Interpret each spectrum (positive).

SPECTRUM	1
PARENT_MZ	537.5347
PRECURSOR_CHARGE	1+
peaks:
61.0759  78 = C2H9N2+
83.0852  108 = C6H11+
97.0995  86
101.0435  40
217.1033  67
254.2466  125 = C16H32NO+
265.1238  52
281.2938  215 = C18H37N2+
282.2795  1000 = C18H36NO+
283.2809  452
284.2834  65
300.3016  37
342.1267  66
482.1978  89
Result: Ion C34H69N2O2+, likely [M+H]+ of C34H68N2O2; structure open. (p = 0.94). RT 23.0 min.
Ranked candidates for C34H68N2O2 [M+H]+: 0.50 N-[2-(hexadecanoylamino)ethyl]hexadecanamide, CCCCCCCCCCCCCCCC(=O)NCCNC(=O)CCCCCCCCCCCCCCC; 0.50 not listed

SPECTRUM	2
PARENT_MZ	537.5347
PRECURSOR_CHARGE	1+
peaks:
55.0537  31
57.0701  315 = C4H9+
61.0752  65 = C2H9N2+
62.9895  96
69.0699  78 = C5H9+
71.0861  57 = C5H11+
72.0882  38
81.0704  60 = C6H9+
82.0750  95
95.0846  35
109.1021  49
166.0847  42
168.0627  58
199.1305  55
254.2465  99 = C16H32NO+
281.2957  119 = C18H37N2+
282.2787  1000 = C18H36NO+
283.2796  101
283.2975  39
310.3092  108 = C20H40NO+
327.0721  40
395.3499  47
423.1158  42
Result: Ion C34H69N2O2+, likely [M+H]+ of C34H68N2O2; structure open. (p = 0.90). RT 22.7 min.
Ranked candidates for C34H68N2O2 [M+H]+: 0.50 N-[2-(hexadecanoylamino)ethyl]hexadecanamide, CCCCCCCCCCCCCCCC(=O)NCCNC(=O)CCCCCCCCCCCCCCC; 0.50 not listed

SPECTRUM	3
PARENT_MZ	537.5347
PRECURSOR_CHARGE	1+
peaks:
57.0698  183 = C4H9+
67.0549  80 = C5H7+
71.0862  101 = C5H11+
85.1016  87 = C6H13+
119.0881  44
120.0663  72
184.1130  112
281.2935  256 = C18H37N2+
282.2785  1000 = C18H36NO+
283.2828  232
Result: The ion is C34H69N2O2+. (p = 1.00). RT 23.2 min.

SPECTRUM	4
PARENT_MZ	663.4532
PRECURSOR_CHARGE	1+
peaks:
57.0703  1000 = C4H9+
58.0375  93
58.0722  63
69.0698  30
73.0449  152
106.0636  128
136.0871  111 = C9H12O+•
136.1205  44
147.1161  123 = C11H15+
174.1253  69
175.0355  31
251.0446  191
261.1646  39
282.2738  46
327.0760  542 = C18H16O4P+
327.1190  74
328.0816  142
330.0919  66
383.1413  485 = C22H24O4P+
439.2037  220 = C26H32O4P+
440.1992  136
441.2064  54
480.1800  33
495.2581  35
496.2615  35
Result: Ion C42H64O4P+, likely [M+H]+ of C42H63O4P; structure open. Likely class: Organic phosphoric acids and derivatives. (p = 0.93). RT 22.7 min.
Ranked candidates for C42H63O4P [M+H]+: 0.27 Tris(2,4-di-tert-butylphenyl)phosphate, CC(C)(C)c1ccc(OP(=O)(Oc2ccc(C(C)(C)C)cc2C(C)(C)C)Oc2ccc(C(C)(C)C)cc2C(C)(C)C)c(C(C)(C)C)c1; 0.05 tris[2-(2,4,4-trimethylpentan-2-yl)phenyl] phosphate, CC(C)(C)CC(C)(C)c1ccccc1OP(=O)(Oc1ccccc1C(C)(C)CC(C)(C)C)Oc1ccccc1C(C)(C)CC(C)(C)C; 0.03 tris[4-(2,4,4-trimethylpentan-2-yl)phenyl] phosphate, CC(C)(C)CC(C)(C)c1ccc(OP(=O)(Oc2ccc(C(C)(C)CC(C)(C)C)cc2)Oc2ccc(C(C)(C)CC(C)(C)C)cc2)cc1; 0.65 not listed

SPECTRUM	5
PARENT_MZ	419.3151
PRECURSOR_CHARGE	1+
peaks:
55.0537  97 = C4H7+
57.0700  748 = C4H9+
58.0747  138
65.0379  32
69.0704  169 = C5H9+
93.0317  392
95.0404  118
95.0862  190 = C7H11+
107.0858  98 = C8H11+
117.0581  108
121.0271  667
121.0612  177
122.0323  90
135.0951  91
147.1143  248
149.0225  1000 = C8H5O3+
150.0268  30
176.0601  140
185.1192  159
186.0887  368
222.1263  97
245.1011  107
262.1535  213
306.2199  134 = C19H30O3+•
349.2047  35
350.1817  56
361.1778  101
363.2887  272 = C23H39O3+ loss of C3H4O
407.2533  121
Result: Ion C26H43O4+, likely [M+H]+ of C26H42O4; structure open. (p = 0.90). RT 23.1 min.

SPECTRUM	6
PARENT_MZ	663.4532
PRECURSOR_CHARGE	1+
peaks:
57.0695  653 = C4H9+
61.0277  168
69.0695  213 = C5H9+
71.0857  169 = C5H11+
81.0708  195 = C6H9+
97.1007  142 = C7H13+
116.0609  93
124.9377  144
147.1172  303 = C11H15+
231.1150  124 = C11H20O3P+
251.0462  106 = C12H12O4P+
310.3077  80
315.2060  210 = C17H32O3P+
327.0760  1000 = C18H16O4P+
328.0823  247
328.2571  65
439.2018  126 = C26H32O4P+
440.1584  63
629.4413  161
Result: The ion is C42H64O4P+. (p = 0.95). RT 23.1 min.
Ranked candidates for C42H63O4P [M+H]+: 0.14 Tris(2,4-di-tert-butylphenyl)phosphate, CC(C)(C)c1ccc(OP(=O)(Oc2ccc(C(C)(C)C)cc2C(C)(C)C)Oc2ccc(C(C)(C)C)cc2C(C)(C)C)c(C(C)(C)C)c1; 0.05 tris[2-(2,4,4-trimethylpentan-2-yl)phenyl] phosphate, CC(C)(C)CC(C)(C)c1ccccc1OP(=O)(Oc1ccccc1C(C)(C)CC(C)(C)C)Oc1ccccc1C(C)(C)CC(C)(C)C; 0.81 not listed

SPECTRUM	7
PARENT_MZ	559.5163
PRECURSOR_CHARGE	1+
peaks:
69.0697  241 = C5H9+
71.0846  226 = C5H11+
81.0681  276
83.0603  96 = C4H7N2+
93.0306  121 = C4H6NaO+
97.0995  196
105.0676  78
145.0965  50 = C6H13N2O2+
174.1301  43
235.1079  74
245.2194  49
252.1600  83
319.2232  110
323.1647  16
405.3249  45
542.2670  96
559.5153  1000 = C34H68N2NaO2+ (precursor)
Result: Ion C34H68N2NaO2+, likely [M+Na]+ of C34H68N2O2; structure open. Another ion of the same compound would help confirm this. (p = 0.93). RT 22.7 min.

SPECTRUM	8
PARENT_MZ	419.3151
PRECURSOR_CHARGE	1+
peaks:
55.0181  128
57.0701  293 = C4H9+
60.0431  62
65.0393  115 = C5H5+
71.0862  508 = C5H11+
85.1003  305 = C6H13+
97.1019  99
149.0222  1000 = C8H5O3+
159.0794  137
237.1507  82
294.1255  57
301.2839  46
337.1255  85
Result: C26H42O4, [M+H]+: Diisononyl phthalate or an isomer (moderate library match). CC(C)CCCCCCOC(=O)c1ccccc1C(=O)OCCCCCCC(C)C. RT 22.9 min.

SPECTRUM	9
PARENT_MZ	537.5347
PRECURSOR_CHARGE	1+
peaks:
57.0695  295 = C4H9+
95.0860  142 = C7H11+
109.0262  89
245.1304  76
254.2448  85
254.2688  115
255.2069  151 = C14H27N2O2+
281.0487  75
281.2931  1000 = C18H37N2+
282.2976  252
283.2396  47
284.2806  102
299.3055  492 = C18H39N2O+
300.3091  139
310.3138  39
373.2789  121
441.2580  137
467.2294  41
477.3649  162
519.3387  45
519.5287  59
521.5187  33
537.5349  786 = C34H69N2O2+ (precursor)
Result: The ion is C34H69N2O2+. (p = 0.96). RT 23.0 min.
Ranked candidates for C34H68N2O2 [M+H]+: 0.30 N-[2-(hexadecanoylamino)ethyl]hexadecanamide, CCCCCCCCCCCCCCCC(=O)NCCNC(=O)CCCCCCCCCCCCCCC; 0.09 2-hexyl-N-[2-(2-hexyldecanoylamino)ethyl]decanamide, CCCCCCCCC(CCCCCC)C(=O)NCCNC(=O)C(CCCCCC)CCCCCCCC; 0.61 not listed

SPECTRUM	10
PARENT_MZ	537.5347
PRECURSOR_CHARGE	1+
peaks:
57.0706  123 = C4H9+
61.0755  75 = C2H9N2+
67.0540  48 = C5H7+
69.0698  109 = C5H9+
71.0849  33
86.0604  52 = C4H8NO+
95.0857  63 = C7H11+
133.1038  38
225.1228  48
254.2469  52 = C16H32NO+
281.2937  196 = C18H37N2+
282.2790  1000 = C18H36NO+
283.2807  356
354.3069  31
507.4694  40
Result: Ion C34H69N2O2+, likely [M+H]+ of C34H68N2O2; structure open. (p = 0.96). RT 22.8 min.
Ranked candidates for C34H68N2O2 [M+H]+: 0.50 N-[2-(hexadecanoylamino)ethyl]hexadecanamide, CCCCCCCCCCCCCCCC(=O)NCCNC(=O)CCCCCCCCCCCCCCC; 0.50 not listed

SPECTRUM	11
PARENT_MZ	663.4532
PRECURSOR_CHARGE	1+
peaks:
57.0333  280 = C3H5O+
57.0700  282 = C4H9+
58.0722  201
73.0476  246
109.0995  82
147.1182  251
253.0620  31
270.2506  114
289.0986  223 = C16H18O3P+
327.0757  1000 = C18H16O4P+
328.0808  117
378.8183  68
383.1408  233 = C22H24O4P+
384.1389  258
439.2023  185 = C26H32O4P+
495.2585  138
551.3303  253 = C34H48O4P+ loss of C8H16
570.3192  58
Result: The ion is C42H64O4P+. Likely class: Organic phosphoric acids and derivatives. (p = 0.97). RT 23.1 min.
Ranked candidates for C42H63O4P [M+H]+: 0.08 Tris(2,4-di-tert-butylphenyl)phosphate, CC(C)(C)c1ccc(OP(=O)(Oc2ccc(C(C)(C)C)cc2C(C)(C)C)Oc2ccc(C(C)(C)C)cc2C(C)(C)C)c(C(C)(C)C)c1; 0.04 tris(2,3-ditert-butylphenyl) phosphate, CC(C)(C)c1cccc(OP(=O)(Oc2cccc(C(C)(C)C)c2C(C)(C)C)Oc2cccc(C(C)(C)C)c2C(C)(C)C)c1C(C)(C)C; 0.03 tris[2-(2,4,4-trimethylpentan-2-yl)phenyl] phosphate, CC(C)(C)CC(C)(C)c1ccccc1OP(=O)(Oc1ccccc1C(C)(C)CC(C)(C)C)Oc1ccccc1C(C)(C)CC(C)(C)C; 0.03 tris(2,6-ditert-butylphenyl) phosphate, CC(C)(C)c1cccc(C(C)(C)C)c1OP(=O)(Oc1c(C(C)(C)C)cccc1C(C)(C)C)Oc1c(C(C)(C)C)cccc1C(C)(C)C; 0.82 not listed

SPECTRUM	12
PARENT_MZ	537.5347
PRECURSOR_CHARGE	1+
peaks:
57.0706  412 = C4H9+
69.0696  61 = C5H9+
85.1029  53
95.0853  90 = C7H11+
137.1307  73
208.0292  35
245.1189  47
255.2505  50
281.2941  201 = C18H37N2+
282.2780  1000 = C18H36NO+
283.2814  413
310.3060  81
451.1566  58
Result: Ion C34H69N2O2+, likely [M+H]+ of C34H68N2O2; structure open. (p = 0.95). RT 22.6 min.
Ranked candidates for C34H68N2O2 [M+H]+: 0.50 N-[2-(hexadecanoylamino)ethyl]hexadecanamide, CCCCCCCCCCCCCCCC(=O)NCCNC(=O)CCCCCCCCCCCCCCC; 0.50 not listed

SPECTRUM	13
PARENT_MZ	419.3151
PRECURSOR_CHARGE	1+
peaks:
55.0552  62
57.0698  1000 = C4H9+
65.0384  104 = C5H5+
74.0450  198
121.0265  270
149.0231  869 = C8H5O3+
158.0615  83
174.1304  105
212.0667  141
223.1129  107 = C16H15O+ loss of C10H28O3
320.1980  112 = C19H28O4+•
321.1558  60
323.2589  126 = C20H35O3+ loss of C6H8O
403.2222  49
Result: Ion C26H43O4+, likely [M+H]+ of C26H42O4; structure open. (p = 0.94). RT 23.0 min.
Ranked candidates for C26H42O4 [M+H]+: 0.25 Diisononyl phthalate, CC(C)CCCCCCOC(=O)c1ccccc1C(=O)OCCCCCCC(C)C; 0.09 Bis(3,5,5-trimethylhexyl) phthalate, CC(CCOC(=O)c1ccccc1C(=O)OCCC(C)CC(C)(C)C)CC(C)(C)C; 0.09 CC(C)CCCCCCCCOC(=O)c1ccccc1C(=O)OCCCCC(C)C; 0.07 CC(C)CCCCCCCOC(=O)c1ccccc1C(=O)OCCCCCC(C)C; 0.05 Octyl decyl phthalate, CCCCCCCCCCOC(=O)c1ccccc1C(=O)OCCCCCCCC; 0.45 not listed

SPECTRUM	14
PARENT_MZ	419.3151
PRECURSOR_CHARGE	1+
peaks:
57.0706  502 = C4H9+
58.0747  36
65.0384  282 = C5H5+
69.0696  56 = C5H9+
71.0861  913 = C5H11+
72.0882  319
86.1053  61
95.0862  65 = C7H11+
107.0821  48
135.0631  195
137.0568  276
139.0372  134
149.0225  1000 = C8H5O3+
149.1300  98
150.0269  41
159.1171  71 = C12H15+
177.1646  105 = C13H21+
180.0799  40
191.1747  135
209.1300  72
241.0464  48
249.1257  213
281.1482  113
306.1471  40
315.1685  77
337.2182  31
363.2356  102
377.1754  50
391.2807  91
404.3333  91
Result: Ion C26H43O4+, likely [M+H]+ of C26H42O4; structure open. (p = 0.90). RT 23.3 min.
Ranked candidates for C26H42O4 [M+H]+: 0.06 Diisononyl phthalate, CC(C)CCCCCCOC(=O)c1ccccc1C(=O)OCCCCCCC(C)C; 0.04 CC(C)CCCCCCCCOC(=O)c1ccccc1C(=O)OCCCCC(C)C; 0.04 Octyl decyl phthalate, CCCCCCCCCCOC(=O)c1ccccc1C(=O)OCCCCCCCC; 0.86 not listed

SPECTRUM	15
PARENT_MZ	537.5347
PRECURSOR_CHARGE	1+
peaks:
113.1346  43
231.1721  149
255.2485  82
281.2948  1000 = C18H37N2+
282.2796  788 = C18H36NO+
284.2847  177
299.3050  854 = C18H39N2O+
300.3016  36
363.8449  64
391.3088  137
413.2907  51
492.3843  51
520.5292  66
523.4890  169
537.5307  677 = C34H69N2O2+ (precursor)
Result: Ion C34H69N2O2+, likely [M+H]+ of C34H68N2O2; structure open. (p = 0.96). RT 23.0 min.
Ranked candidates for C34H68N2O2 [M+H]+: 0.46 N-[2-(hexadecanoylamino)ethyl]hexadecanamide, CCCCCCCCCCCCCCCC(=O)NCCNC(=O)CCCCCCCCCCCCCCC; 0.03 2-hexyl-N-[2-(2-hexyldecanoylamino)ethyl]decanamide, CCCCCCCCC(CCCCCC)C(=O)NCCNC(=O)C(CCCCCC)CCCCCCCC; 0.51 not listed

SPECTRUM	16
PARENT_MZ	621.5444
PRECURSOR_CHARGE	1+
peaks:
57.0334  217 = C3H5O+
57.0706  1000 = C4H9+
59.0479  223
67.0528  419
69.0711  78
71.0849  433 = C5H11+
72.0886  156
73.0453  304
79.0525  143
81.0704  294 = C6H9+
85.1009  196 = C6H13+
86.1027  155
95.0855  357 = C7H11+
96.0883  186
96.9358  98
97.0648  192 = C6H9O+
101.0595  152 = C5H9O2+
109.1009  319 = C8H13+
113.0571  138
137.1320  79 = C10H17+
155.1428  516 = C10H19O+
172.1003  91
263.2310  132
311.2984  180
312.2963  179
324.3280  76
340.3551  761
349.2198  98
350.9468  68
511.2380  120
535.9655  55
Result: The ion is C39H73O5+. (p = 0.99). RT 22.7 min.

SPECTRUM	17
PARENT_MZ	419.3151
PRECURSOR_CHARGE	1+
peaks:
55.0549  256
57.0702  566 = C4H9+
62.9893  240
65.0384  653 = C5H5+
69.0693  301
71.0855  407 = C5H11+
85.0992  74
93.0335  597 = C6H5O+
94.0366  159
118.0649  360
121.0266  530
134.0164  85
134.0469  40
135.0627  57
146.0613  213
149.0228  1000 = C8H5O3+
149.1186  168
150.0229  363
171.1382  268
173.1319  53
211.1102  98
233.0903  123
238.1633  90
309.1614  203
322.2483  102
Result: Tentative: Diisononyl phthalate (C26H42O4, [M+H]+), CC(C)CCCCCCOC(=O)c1ccccc1C(=O)OCCCCCCC(C)C, or a close isomer. RT 23.1 min.

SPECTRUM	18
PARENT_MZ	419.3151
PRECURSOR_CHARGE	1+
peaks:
57.0704  1000 = C4H9+
58.0729  79
60.0430  59
71.0862  369 = C5H11+
73.0460  205
85.1001  85 = C6H13+
119.0847  60 = C9H11+
121.0299  55
145.0652  59 = C10H9O+
149.0228  644 = C8H5O3+
213.0903  77 = C14H13O2+
223.1497  79
247.0614  42
273.0672  70
277.1002  66
291.0320  31
347.2491  69
363.2820  49
Result: Ion C26H43O4+, likely [M+H]+ of C26H42O4; structure open. (p = 1.00). RT 23.0 min.
Ranked candidates for C26H42O4 [M+H]+: 0.12 Diisononyl phthalate, CC(C)CCCCCCOC(=O)c1ccccc1C(=O)OCCCCCCC(C)C; 0.88 not listed

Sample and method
The study covers: Tolypocladium inflatum, Tolypocladium geodes, Tolypocladium cylindrosporum, Tolypocladium tundrense
Mass spectrometer: 6545 Q-TOF LC/MS
Preparation in this study: Fungal extracts were prefractionated and further separated by HPLC; fractions analysed on an Agilent 6545 Q-TOF LC/MS.
Title: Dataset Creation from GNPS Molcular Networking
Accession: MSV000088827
